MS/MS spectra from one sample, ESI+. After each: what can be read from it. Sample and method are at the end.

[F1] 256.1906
**above 30% of base peak** 238.180 [C14H24NO2+ (loss of H2O)] / 256.191 [C14H26NO3+ (precursor)]
**10-30%** 224.092
**below 10%** 81.070 [C6H9+] / 93.070 [C7H9+] / 95.086 [C7H11+] / 107.086 [C8H11+] / 121.101 [C9H13+] / 154.123 [C9H16NO+] / 192.066 / 196.096 / 220.170 [C14H22NO+ (loss of 2 H2O)]
Ion C14H26NO3+, likely [M+H]+ of C14H25NO3; structure open. Eluted at 4.7 min.

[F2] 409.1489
**above 30% of base peak** 157.101 / 183.117 [C14H15+] / 215.106 [C14H15O2+] / 239.108 [C16H15O2+] / 241.122 [C16H17O2+] / 253.123 [C17H17O2+] / 257.118 [C16H17O3+] / 271.133 [C17H19O3+] / 281.118 [C18H17O3+] / 285.113 [C17H17O4+] / 299.129 [C18H19O4+] / 317.140 [C18H21O5+ (loss of C2H4O4)] / 327.123 [C19H19O5+ (loss of CH6O4)] / 331.120 / 345.135 [C19H21O6+ (loss of CH2O2 + H2O)] / 363.144 [C19H23O7+ (loss of CH2O2)] / 373.126 / 391.139 [C20H23O8+ (loss of H2O)] / 409.151 [C20H25O9+ (precursor)]
**10-30%** 173.096 / 227.107 [C15H15O2+] / 243.101 [C15H15O3+]
Composition C20H25O9+; not identified further. Eluted at 4.5 min.

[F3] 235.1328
**above 30% of base peak** 151.075 [C9H11O2+ (loss of C5H8O)] / 177.091 [C11H13O2+ (loss of C3H6O)] / 235.133 [C14H19O3+ (precursor)]
**10-30%** 119.086 [C9H11+] / 147.117 [C11H15+ (loss of C3H4O3)] / 161.096 [C11H13O+ (loss of C3H6O2)] / 175.112 / 189.127 [C13H17O+ (loss of CH2O2)] / 217.122 [C14H17O2+ (loss of H2O)]
**below 10%** 105.070 [C8H9+] / 107.086 [C8H11+] / 123.081 [C8H11O+] / 131.086 [C10H11+] / 133.101 / 145.101 / 147.081 [C10H11O+ (loss of C4H8O2)] / 161.132 [C12H17+ (loss of C2H2O3)] / 171.117 / 175.075 [C11H11O2+ (loss of C3H8O)] / 189.091 [C12H13O2+ (loss of C2H6O)] / 193.122 / 217.087
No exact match. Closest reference: Alloalantolactone, C=C1C(=O)OC2CC3(C)CCCC(C)=C3CC12 ([M+H]+ 233.1536), shifted by +1.9793 (+O -CH2). 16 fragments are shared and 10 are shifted. That gives C14H18O3 ([M+H]+). The scaffold is a hypothesis. Eluted at 7.2 min.

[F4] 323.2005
**above 30% of base peak** 133.101 / 300.062 / 323.201 [C22H27O2+ (precursor)]
**10-30%** 81.070 [C6H9+] / 93.070 [C7H9+] / 95.086 [C7H11+] / 105.070 [C8H9+] / 107.086 [C8H11+] / 109.102 [C8H13+] / 119.086 [C9H11+] / 121.101 [C9H13+] / 125.096 [C8H13O+] / 145.101 / 147.117 [C11H15+] / 157.101 / 279.193 / 287.163
**below 10%** 95.050 [C6H7O+] / 123.081 [C8H11O+] / 159.117 [C12H15+] / 161.096 [C11H13O+] / 171.117 [C13H15+]
Composition C22H27O2+; not identified further. Eluted at 10.5 min.

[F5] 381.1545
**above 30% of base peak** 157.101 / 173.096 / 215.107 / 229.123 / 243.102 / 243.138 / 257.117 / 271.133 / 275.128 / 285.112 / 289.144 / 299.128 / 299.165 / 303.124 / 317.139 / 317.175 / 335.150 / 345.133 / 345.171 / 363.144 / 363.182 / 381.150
No confident match or formula. Eluted at 5.6 min.

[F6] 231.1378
**above 30% of base peak** 121.101 [C9H13+] / 139.112 [C9H15O+ (loss of C6H4O)] / 217.143 / 231.138 [C15H19O2+ (precursor)]
**10-30%** 81.070 [C6H9+] / 93.070 [C7H9+] / 95.086 [C7H11+] / 97.065 [C6H9O+] / 97.102 [C7H13+] / 107.086 [C8H11+] / 111.117 [C8H15+] / 131.086 [C10H11+] / 149.096 [C10H13O+ (loss of C5H6O)] / 171.117 [C13H15+ (loss of C2H4O2)] / 185.132 [C14H17+ (loss of CH2O2)] / 213.127 [C15H17O+ (loss of H2O)]
**below 10%** 79.055 [C6H7+] / 109.029 [C6H5O2+] / 145.101 / 157.101 / 171.138 / 175.075 [C11H11O2+ (loss of C4H8)]
Composition C15H19O2+; not identified further. Eluted at 9.8 min.

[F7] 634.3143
**above 30% of base peak** 80.050 / 82.066 [C5H8N+] / 97.065 [C6H9O+] / 184.074 [C4H11FN3O4+] / 208.089 [C10H11FN3O+] / 392.162 / 410.174 / 598.292 [C33H38N6O5+•] / 616.304 [C33H39FN7O4+ (loss of H2O)] / 634.316 [C33H41FN7O5+ (precursor)]
**10-30%** 81.071 [C6H9+] / 86.097 [C5H12N+] / 104.108 [C5H14NO+] / 192.138 / 282.133 / 320.177 / 470.257
**below 10%** 95.049 / 105.070 / 119.086 [C9H11+] / 132.081 [C9H10N+] / 155.085 [C12H11+]
C33H41FN7O5+ fits the precursor and fragments; [M+H]+ of C33H40FN7O5. Structure not assigned. Eluted at 9.6 min.

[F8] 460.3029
**above 30% of base peak** 81.071 [C6H9+] / 93.070 [C7H9+] / 95.086 [C7H11+] / 107.086 [C8H11+] / 109.102 [C8H13+] / 119.086 [C9H11+] / 133.101 / 145.102 / 157.101 / 460.307 [C25H43NNaO5+ (precursor)]
**10-30%** 97.065 [C6H9O+] / 109.065 [C7H9O+] / 121.065 [C8H9O+] / 125.097 [C8H13O+] / 131.086 [C10H11+] / 159.117 [C12H15+] / 171.117 [C13H15+] / 173.133 [C13H17+] / 175.149 [C13H19+] / 189.127 [C13H17O+] / 195.118 [C15H15+] / 425.265
Composition C25H43NNaO5+; not identified further. This ion alone may not settle the call. Eluted at 10.8 min.

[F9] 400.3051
**above 30% of base peak** 99.045 [C5H7O2+] / 199.073 / 283.263 [C18H35O2+]
**10-30%** 81.070 [C6H9+] / 83.086 [C6H11+] / 85.029 [C4H5O2+] / 89.060 / 93.070 [C7H9+] / 95.086 [C7H11+] / 98.985 / 107.086 [C8H11+] / 109.102 [C8H13+] / 121.065 [C8H9O+] / 121.102 [C9H13+] / 133.102 / 200.076 / 271.154 [C14H23O5+] / 300.165 / 365.211
**below 10%** 119.086 [C9H11+] / 165.092 [C10H13O2+] / 383.221
Ion C22H42NO5+, likely [M+NH4]+ of C22H38O5; structure open. Eluted at 10.4 min.

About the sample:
Mass spectrometer: Q Exactive
Study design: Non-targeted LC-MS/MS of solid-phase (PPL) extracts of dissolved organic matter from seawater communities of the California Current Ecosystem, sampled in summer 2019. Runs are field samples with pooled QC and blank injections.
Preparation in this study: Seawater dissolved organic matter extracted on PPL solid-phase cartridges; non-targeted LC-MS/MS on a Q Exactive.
Run type: pooled QC
Study: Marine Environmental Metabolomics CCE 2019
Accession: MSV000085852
